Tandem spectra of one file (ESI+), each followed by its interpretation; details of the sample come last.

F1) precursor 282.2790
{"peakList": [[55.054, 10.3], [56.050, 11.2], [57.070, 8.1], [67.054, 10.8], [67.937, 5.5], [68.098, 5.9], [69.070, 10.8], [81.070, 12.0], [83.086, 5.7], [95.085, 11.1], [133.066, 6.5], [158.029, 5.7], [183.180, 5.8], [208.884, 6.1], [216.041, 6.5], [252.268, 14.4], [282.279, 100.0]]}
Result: Composition C18H36NO+; not identified further. Confidence 0.99. Observed at 6.7 min.

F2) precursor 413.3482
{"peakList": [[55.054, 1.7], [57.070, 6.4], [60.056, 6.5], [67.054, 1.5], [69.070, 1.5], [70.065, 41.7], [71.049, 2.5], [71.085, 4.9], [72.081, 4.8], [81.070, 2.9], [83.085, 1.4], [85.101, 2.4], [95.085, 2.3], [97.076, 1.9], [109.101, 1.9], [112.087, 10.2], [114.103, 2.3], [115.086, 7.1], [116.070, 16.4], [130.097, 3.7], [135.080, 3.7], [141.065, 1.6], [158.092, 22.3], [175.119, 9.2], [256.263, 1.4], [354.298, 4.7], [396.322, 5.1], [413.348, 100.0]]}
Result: Assigned ions: 158.092 C6H12N3O2+, 70.065 C4H8N+. [M+H]+ of C16:0 N-Acyl Arginine (C22H44N4O3); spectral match. CCCCCCCCCCCCCCCC(=O)NC(CCCNC(=N)N)C(=O)O Branching and double-bond position are not determined by this spectrum. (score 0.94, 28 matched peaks). Observed at 6.8 min.

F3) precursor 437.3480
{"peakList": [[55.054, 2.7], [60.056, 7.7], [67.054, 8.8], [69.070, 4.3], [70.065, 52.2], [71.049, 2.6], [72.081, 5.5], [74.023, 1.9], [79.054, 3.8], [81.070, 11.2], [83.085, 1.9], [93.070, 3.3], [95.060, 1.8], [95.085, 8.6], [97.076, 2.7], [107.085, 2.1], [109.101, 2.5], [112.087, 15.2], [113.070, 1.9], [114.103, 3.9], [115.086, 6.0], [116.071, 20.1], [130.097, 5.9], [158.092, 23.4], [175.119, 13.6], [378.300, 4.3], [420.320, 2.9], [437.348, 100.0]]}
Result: Likely formula C24H44N4O3 ([M+H]+, ion C24H45N4O3+). Confidence 0.98. Observed at 6.6 min.

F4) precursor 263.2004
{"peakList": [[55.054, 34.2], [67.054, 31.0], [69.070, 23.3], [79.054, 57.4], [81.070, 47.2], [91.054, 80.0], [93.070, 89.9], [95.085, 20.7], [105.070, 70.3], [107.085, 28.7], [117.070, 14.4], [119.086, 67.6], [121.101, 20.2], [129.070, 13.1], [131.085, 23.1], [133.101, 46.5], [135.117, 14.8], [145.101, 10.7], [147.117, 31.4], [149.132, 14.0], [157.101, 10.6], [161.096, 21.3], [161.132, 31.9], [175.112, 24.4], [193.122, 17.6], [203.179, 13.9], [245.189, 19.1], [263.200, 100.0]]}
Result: Composition C17H27O2+; not identified further. Confidence 1.00. Observed at 6.8 min.

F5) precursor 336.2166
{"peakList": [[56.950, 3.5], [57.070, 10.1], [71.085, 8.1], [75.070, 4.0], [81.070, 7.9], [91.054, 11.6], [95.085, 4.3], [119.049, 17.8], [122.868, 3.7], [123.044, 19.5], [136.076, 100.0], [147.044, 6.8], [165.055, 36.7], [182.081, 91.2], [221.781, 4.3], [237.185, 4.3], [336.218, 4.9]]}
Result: Peaks explained: 182.081 C9H12NO3+, 165.055 C9H9O3+, 136.076 C8H10NO+, 123.044 C7H7O2+, 119.049 C8H7O+, 91.054 C7H7+. Neutral formula C19H29NO4 ([M+H]+); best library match C10:0 N-Acyl Tyrosine, SMILES CCCCCCCCCC(=O)NC(Cc1ccc(O)cc1)C(=O)O. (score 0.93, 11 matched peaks). Observed at 6.4 min.

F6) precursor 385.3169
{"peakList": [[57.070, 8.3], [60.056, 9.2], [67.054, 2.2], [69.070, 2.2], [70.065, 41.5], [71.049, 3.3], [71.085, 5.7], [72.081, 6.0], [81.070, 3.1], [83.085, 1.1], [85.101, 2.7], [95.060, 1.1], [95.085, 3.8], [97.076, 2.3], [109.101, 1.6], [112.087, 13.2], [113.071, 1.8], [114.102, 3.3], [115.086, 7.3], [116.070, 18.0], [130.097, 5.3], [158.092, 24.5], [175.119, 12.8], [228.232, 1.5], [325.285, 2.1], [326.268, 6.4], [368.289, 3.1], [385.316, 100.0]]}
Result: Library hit: C14:0 N-Acyl Arginine; C20H40N4O3; [M+H]+; CCCCCCCCCCCCCC(=O)NC(CCCN=C(N)N)C(=O)O. The spectrum does not place double bonds or branches. Observed at 6.3 min.

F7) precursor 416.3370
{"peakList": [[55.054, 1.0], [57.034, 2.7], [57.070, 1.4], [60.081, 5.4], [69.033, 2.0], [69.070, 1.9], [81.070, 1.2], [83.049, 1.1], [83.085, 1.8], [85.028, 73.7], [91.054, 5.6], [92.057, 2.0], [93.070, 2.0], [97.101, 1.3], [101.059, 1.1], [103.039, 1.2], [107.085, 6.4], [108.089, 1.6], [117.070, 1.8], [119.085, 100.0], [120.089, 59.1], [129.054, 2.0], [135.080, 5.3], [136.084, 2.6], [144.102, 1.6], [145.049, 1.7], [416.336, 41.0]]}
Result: Level 3: CAR 16:0;O | C23H45NO5 | [M+H]+. Only the carbons, unsaturation and extra oxygens of the chain are known. Observed at 6.6 min.

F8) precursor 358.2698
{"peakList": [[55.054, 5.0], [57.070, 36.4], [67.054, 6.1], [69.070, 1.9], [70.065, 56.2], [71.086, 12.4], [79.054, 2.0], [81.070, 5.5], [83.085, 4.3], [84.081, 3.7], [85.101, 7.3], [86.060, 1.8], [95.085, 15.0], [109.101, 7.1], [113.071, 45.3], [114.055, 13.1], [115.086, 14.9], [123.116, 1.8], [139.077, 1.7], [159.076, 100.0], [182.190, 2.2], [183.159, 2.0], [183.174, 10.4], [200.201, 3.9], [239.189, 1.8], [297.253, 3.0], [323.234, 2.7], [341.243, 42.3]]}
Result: [M+H]+ of Citrulline-C12:0 (C18H35N3O4); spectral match. CCCCCCCCCCCC(=O)NC(CCCNC(N)=O)C(=O)O Chain, branch and double-bond positions are not determined. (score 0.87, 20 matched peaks). Observed at 6.4 min.

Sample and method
Source: Mus musculus
MS platform: Q Exactive
Dataset: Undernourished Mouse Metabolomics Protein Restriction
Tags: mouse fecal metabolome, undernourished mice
